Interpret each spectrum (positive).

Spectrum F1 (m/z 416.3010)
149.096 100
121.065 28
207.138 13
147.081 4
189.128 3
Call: Tentative composition C22H42NO6+. Estimated probability 0.67. Retention time: 598 s.
Assigned peaks: 121.065 C8H9O+ | 147.081 C10H11O+ | 149.096 C10H13O+ | 207.138 C13H19O2+

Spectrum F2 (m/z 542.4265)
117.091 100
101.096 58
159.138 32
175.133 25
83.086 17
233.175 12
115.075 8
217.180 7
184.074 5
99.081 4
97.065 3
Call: C27H60NO9+; most likely C27H56O9 as [M+NH4]+. No structure assigned. Class: Organooxygen compounds. Estimated probability 0.96. Retention time: 602 s.
Possible structures for C27H56O9 [M+NH4]+ (probability): CCCOC(C)COC(C)COC(C)COC(C)COC(C)COC(C)COC(C)COC(C)CO (0.17) | CC(O)COC(C)COC(C)COC(C)COC(C)COC(C)COC(C)COC(C)COC(C)C (in silico) (0.10) | none of these (0.73)
Assigned peaks: 83.086 C6H11+ | 99.081 C6H11O+ | 101.096 C6H13O+ | 115.075 C6H11O2+ | 117.091 C6H13O2+ | 159.138 C9H19O2+ | 175.133 C9H19O3+ | 217.180 C12H25O3+ | 233.175 C12H25O4+

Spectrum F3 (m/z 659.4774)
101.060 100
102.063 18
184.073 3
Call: Not annotated. Retention time: 598 s.

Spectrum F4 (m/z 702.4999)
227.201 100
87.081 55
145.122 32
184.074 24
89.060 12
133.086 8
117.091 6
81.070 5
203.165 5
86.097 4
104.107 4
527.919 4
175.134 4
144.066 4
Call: C34H72NO13+; most likely C34H68O13 as [M+NH4]+. No structure assigned. Estimated probability 0.95. Retention time: 625 s.
Possible structures for C34H68O13 [M+NH4]+ (probability): CCCCCCCCCCCC(=O)OCCOCCOCCOCCOCCOCCOCCOCCOCCOCCOCCO (0.41) | none of these (0.59)
Assigned peaks: 81.070 C6H9+ | 87.081 C5H11O+ | 89.060 C4H9O2+ | 117.091 C6H13O2+ | 133.086 C6H13O3+ | 145.122 C8H17O2+ | 184.074 C9H12O4+• | 203.165 C11H23O3+ | 227.201 C14H27O2+

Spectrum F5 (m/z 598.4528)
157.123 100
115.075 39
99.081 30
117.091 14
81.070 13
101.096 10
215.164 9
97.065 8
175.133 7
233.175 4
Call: C30H64NO10+; most likely C30H60O10 as [M+NH4]+. No structure assigned. Class: Organooxygen compounds. Estimated probability 0.91. Retention time: 610 s.
Possible structures for C30H60O10 [M+NH4]+ (probability): C=CCOCC(C)OCC(C)OCC(C)OCC(C)OCC(C)OCC(C)OCC(C)OCC(C)OCC(C)O (in silico) (0.16) | C=CCOC(C)COC(C)COC(C)COC(C)COC(C)COC(C)COC(C)COC(C)COC(C)CO (in silico) (0.04) | 1,5,9,13,17,21,25,29,33,37-decaoxacyclotetracontane, C1COCCCOCCCOCCCOCCCOCCCOCCCOCCCOCCCOCCCOC1 (0.03) | none of these (0.77)
Assigned peaks: 81.070 C6H9+ | 97.065 C6H9O+ | 99.081 C6H11O+ | 101.096 C6H13O+ | 115.075 C6H11O2+ | 117.091 C6H13O2+ | 157.123 C9H17O2+ | 175.133 C9H19O3+ | 215.164 C12H23O3+

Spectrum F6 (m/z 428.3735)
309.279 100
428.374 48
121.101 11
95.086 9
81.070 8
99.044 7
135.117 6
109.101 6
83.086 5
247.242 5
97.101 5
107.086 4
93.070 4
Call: The ion is C25H50NO4+. Estimated probability 0.91. Retention time: 610 s.
Assigned peaks: 81.070 C6H9+ | 83.086 C6H11+ | 95.086 C7H11+ | 97.101 C7H13+ | 99.044 C5H7O2+ | 107.086 C8H11+ | 109.101 C8H13+ | 121.101 C9H13+ | 135.117 C10H15+ | 309.279 C20H37O2+ (C5H13NO2 lost) | 428.374 C25H50NO4+ (precursor)

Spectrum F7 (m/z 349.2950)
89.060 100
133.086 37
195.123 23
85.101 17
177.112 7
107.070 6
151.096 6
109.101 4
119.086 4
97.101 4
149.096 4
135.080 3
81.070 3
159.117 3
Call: C19H41O5+; most likely C19H40O5 as [M+H]+. No structure assigned. Class: Organooxygen compounds. Estimated probability 0.96. Retention time: 632 s.
Possible structures for C19H40O5 [M+H]+ (probability): 2-[2-[2-(2-undecoxyethoxy)ethoxy]ethoxy]ethanol, CCCCCCCCCCCOCCOCCOCCOCCO (0.30) | 2-[2-[2-[2-(3-methyldecoxy)ethoxy]ethoxy]ethoxy]ethanol, CCCCCCCC(C)CCOCCOCCOCCOCCO (0.06) | 2-[2-[2-[2-(2-methyldecoxy)ethoxy]ethoxy]ethoxy]ethanol, CCCCCCCCC(C)COCCOCCOCCOCCO (0.05) | 2-[2-[2-[2-(9-methyldecoxy)ethoxy]ethoxy]ethoxy]ethanol, CC(C)CCCCCCCCOCCOCCOCCOCCO (0.04) | 2-[2-[2-[2-(4-methyldecoxy)ethoxy]ethoxy]ethoxy]ethanol, CCCCCCC(C)CCCOCCOCCOCCOCCO (0.03) | none of these (0.52)
Assigned peaks: 85.101 C6H13+ | 107.070 C4H11O3+ | 109.101 C8H13+ | 151.096 C6H15O4+ (C13H26O lost) | 195.123 C8H19O5+ (C11H22 lost)

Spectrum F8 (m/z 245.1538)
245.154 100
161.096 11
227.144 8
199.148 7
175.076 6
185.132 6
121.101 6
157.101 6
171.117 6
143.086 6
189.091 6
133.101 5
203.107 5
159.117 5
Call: The ion is C16H21O2+. Estimated probability 1.00. Retention time: 603 s.
Assigned peaks: 121.101 C9H13+ (C7H8O2 lost) | 133.101 C10H13+ (C6H8O2 lost) | 143.086 C11H11+ (C5H10O2 lost) | 157.101 C12H13+ (C4H8O2 lost) | 159.117 C12H15+ (C4H6O2 lost) | 161.096 C11H13O+ (C5H8O lost) | 171.117 C13H15+ (C3H6O2 lost) | 175.076 C11H11O2+ (C5H10 lost) | 185.132 C14H17+ (C2H4O2 lost) | 189.091 C12H13O2+ (C4H8 lost) | 199.148 C15H19+ (CH2O2 lost) | 203.107 C13H15O2+ (C3H6 lost) | 227.144 C16H19O+ (H2O lost) | 245.154 C16H21O2+ (precursor)

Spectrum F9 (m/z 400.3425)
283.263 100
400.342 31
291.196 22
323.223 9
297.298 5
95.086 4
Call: The ion is C23H46NO4+. Estimated probability 0.93. Retention time: 605 s.
Assigned peaks: 283.263 C18H35O2+ (C5H11NO2 lost) | 400.342 C23H46NO4+ (precursor)

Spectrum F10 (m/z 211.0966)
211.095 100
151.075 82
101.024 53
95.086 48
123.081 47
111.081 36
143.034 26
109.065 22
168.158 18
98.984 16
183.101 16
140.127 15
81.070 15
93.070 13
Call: The ion is C11H15O4+. Estimated probability 1.00. Retention time: 617 s.
Assigned peaks: 81.070 C6H9+ (C5H6O4 lost) | 93.070 C7H9+ (C4H6O4 lost) | 95.086 C7H11+ (C4H4O4 lost) | 101.024 C4H5O3+ (C7H10O lost) | 109.065 C7H9O+ (C4H6O3 lost) | 111.081 C7H11O+ (C4H4O3 lost) | 123.081 C8H11O+ (C3H4O3 lost) | 143.034 C6H7O4+ (C5H8 lost) | 151.075 C9H11O2+ (C2H4O2 lost) | 183.101 C10H15O3+ (CO lost) | 211.095 C11H15O4+ (precursor)

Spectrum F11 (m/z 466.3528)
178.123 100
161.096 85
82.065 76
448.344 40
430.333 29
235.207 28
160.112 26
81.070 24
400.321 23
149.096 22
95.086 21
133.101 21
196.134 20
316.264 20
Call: C27H48NO5+; most likely C27H47NO5 as [M+H]+. No structure assigned. Estimated probability 0.81. Retention time: 633 s.
Assigned peaks: 81.070 C6H9+ | 82.065 C5H8N+ | 95.086 C7H11+ | 133.101 C10H13+ | 149.096 C10H13O+ | 160.112 C11H14N+ | 161.096 C11H13O+ | 178.123 C11H16NO+ | 196.134 C11H18NO2+ | 235.207 C16H27O+ | 316.264 C21H34NO+ (C6H14O4 lost) | 400.321 C26H42NO2+ (CH6O3 lost) | 430.333 C27H44NO3+ (2 H2O lost) | 448.344 C27H46NO4+ (H2O lost)

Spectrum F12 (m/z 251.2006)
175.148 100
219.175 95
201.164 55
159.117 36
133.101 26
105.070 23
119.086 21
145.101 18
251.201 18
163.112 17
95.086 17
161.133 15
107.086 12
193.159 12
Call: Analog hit: 5-hydroxyculmorin | CC1(C)C(O)CCC2(C)C3C(O)CC2(C)C(O)C31 | [M+H-H2O]+ | delta +14.0157 | +CH2. That gives C16H27O2+. Suggests one more CH2 (methylated form or homolog). The link is tentative. Retention time: 627 s.
Assigned peaks: 95.086 C7H11+ (C9H16O2 lost) | 105.070 C8H9+ (C8H18O2 lost) | 107.086 C8H11+ (C8H16O2 lost) | 119.086 C9H11+ (C7H16O2 lost) | 133.101 C10H13+ (C6H14O2 lost) | 161.133 C12H17+ (C4H10O2 lost) | 163.112 C11H15O+ (C5H12O lost) | 175.148 C13H19+ (C3H8O2 lost) | 193.159 C13H21O+ (C3H6O lost) | 201.164 C15H21+ (CH6O2 lost) | 219.175 C15H23O+ (CH4O lost) | 251.201 C16H27O2+ (precursor)

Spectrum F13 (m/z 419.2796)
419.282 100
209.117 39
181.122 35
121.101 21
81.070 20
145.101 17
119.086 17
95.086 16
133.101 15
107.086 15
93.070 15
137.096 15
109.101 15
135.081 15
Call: The ion is C25H39O5+. Estimated probability 0.92. Retention time: 596 s.
Assigned peaks: 81.070 C6H9+ | 93.070 C7H9+ | 95.086 C7H11+ | 107.086 C8H11+ | 109.101 C8H13+ | 119.086 C9H11+ | 121.101 C9H13+ | 133.101 C10H13+ | 135.081 C9H11O+ | 137.096 C9H13O+ | 145.101 C11H13+ | 181.122 C11H17O2+ | 209.117 C12H17O3+ | 419.282 C25H39O5+ (precursor)

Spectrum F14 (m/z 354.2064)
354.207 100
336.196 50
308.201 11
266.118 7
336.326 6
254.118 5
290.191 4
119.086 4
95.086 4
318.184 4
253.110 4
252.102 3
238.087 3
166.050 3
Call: The ion is C22H28NO3+. Estimated probability 1.00. Retention time: 608 s.
Assigned peaks: 95.086 C7H11+ | 119.086 C9H11+ | 166.050 C8H8NO3+ (C14H20 lost) | 238.087 C15H12NO2+ (C7H16O lost) | 252.102 C16H14NO2+ (C6H14O lost) | 254.118 C16H16NO2+ (C6H12O lost) | 266.118 C17H16NO2+ (C5H12O lost) | 290.191 C21H24N+ (CH2O2 + H2O lost) | 308.201 C21H26NO+ (CH2O2 lost) | 336.196 C22H26NO2+ (H2O lost) | 354.207 C22H28NO3+ (precursor)

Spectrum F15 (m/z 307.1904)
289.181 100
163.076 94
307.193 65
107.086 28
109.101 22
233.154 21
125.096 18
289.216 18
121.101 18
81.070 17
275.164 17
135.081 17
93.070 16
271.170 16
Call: Unassigned. Retention time: 609 s.

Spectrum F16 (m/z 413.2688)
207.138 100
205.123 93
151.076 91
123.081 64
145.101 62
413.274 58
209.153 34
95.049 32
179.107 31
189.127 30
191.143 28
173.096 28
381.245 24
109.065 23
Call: No confident match or formula. Retention time: 612 s.

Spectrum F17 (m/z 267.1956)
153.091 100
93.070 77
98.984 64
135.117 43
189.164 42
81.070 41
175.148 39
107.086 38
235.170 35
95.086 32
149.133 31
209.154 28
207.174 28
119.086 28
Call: The ion is C16H27O3+. Estimated probability 1.00. Retention time: 617 s.
Possible structures for C16H26O3 [M+H]+ (probability): COC(=O)C=C(C)CCC=C(C)CCC1OC1(C)C (0.16) | none of these (0.84)
Assigned peaks: 81.070 C6H9+ (C10H18O3 lost) | 93.070 C7H9+ (C9H18O3 lost) | 95.086 C7H11+ (C9H16O3 lost) | 107.086 C8H11+ (C8H16O3 lost) | 119.086 C9H11+ (C7H16O3 lost) | 135.117 C10H15+ (C6H12O3 lost) | 149.133 C11H17+ (C5H10O3 lost) | 153.091 C9H13O2+ (C7H14O lost) | 175.148 C13H19+ (C3H8O3 lost) | 189.164 C14H21+ (C2H6O3 lost) | 207.174 C14H23O+ (C2H4O2 lost) | 209.154 C13H21O2+ (C3H6O lost) | 235.170 C15H23O2+ (CH4O lost)

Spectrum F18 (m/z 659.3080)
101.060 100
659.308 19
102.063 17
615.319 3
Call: Unassigned. Retention time: 597 s.

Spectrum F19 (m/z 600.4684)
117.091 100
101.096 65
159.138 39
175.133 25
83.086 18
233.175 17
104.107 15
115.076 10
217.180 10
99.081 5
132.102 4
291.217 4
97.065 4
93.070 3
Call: C30H66NO10+; most likely C30H62O10 as [M+NH4]+. No structure assigned. Class: Organooxygen compounds. Estimated probability 0.93. Retention time: 618 s.
Possible structures for C30H62O10 [M+NH4]+ (probability): CC(O)COC(C)COC(C)COC(C)COC(C)COC(C)COC(C)COC(C)COC(C)COC(C)C (in silico) (0.12) | none of these (0.88)
Assigned peaks: 83.086 C6H11+ | 99.081 C6H11O+ | 101.096 C6H13O+ | 115.076 C6H11O2+ | 117.091 C6H13O2+ | 159.138 C9H19O2+ | 175.133 C9H19O3+ | 217.180 C12H25O3+ | 233.175 C12H25O4+ | 291.217 C15H31O5+

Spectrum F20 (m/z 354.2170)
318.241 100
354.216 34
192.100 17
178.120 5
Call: Unassigned. Retention time: 623 s.

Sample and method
Source given for the study: Ocean Environmental Samples
Acquired on: Q Exactive
Method: Q Exactive
Project: 220420 EcoHABMBARI0421 EnvMetabOrbi
Repository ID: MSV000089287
